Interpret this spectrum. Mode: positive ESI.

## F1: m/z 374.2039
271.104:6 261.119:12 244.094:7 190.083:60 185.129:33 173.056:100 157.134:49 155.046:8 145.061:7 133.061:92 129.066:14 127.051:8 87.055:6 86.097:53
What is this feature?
Likely formula C15H27N5O6 ([M+H]+, ion C15H28N5O6+). Confidence 0.96. Elutes at 0.4 min.
Possible structures for C15H27N5O6 [M+H]+ (probability): 0.08 CC(C)CC(N)C(=O)NC(C)C(=O)NCC(=O)NC(CC(N)=O)C(=O)O (in silico) | 0.07 CCC(C)C(N)C(=O)NC(C)C(=O)NCC(=O)NC(CC(N)=O)C(=O)O (in silico) | 0.85 other
Annotated peaks: 271.104: C10H15N4O5+ | 244.094: C9H14N3O5+ | 190.083: C6H12N3O4+ | 185.129: C9H17N2O2+ | 173.056: C6H9N2O4+ | 157.134: C8H17N2O+ | 155.046: C6H7N2O3+ | 145.061: C5H9N2O3+ | 133.061: C4H9N2O3+ | 129.066: C5H9N2O2+ | 127.051: C5H7N2O2+ | 87.055: C3H7N2O+ | 86.097: C5H12N+

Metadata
Source given for the study: food metagenome
Acquired on: maXis
Method: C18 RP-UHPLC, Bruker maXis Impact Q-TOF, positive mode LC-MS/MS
Material: food and beverage
Extract: ethanol
Title: Global Foodomics dataset 3500
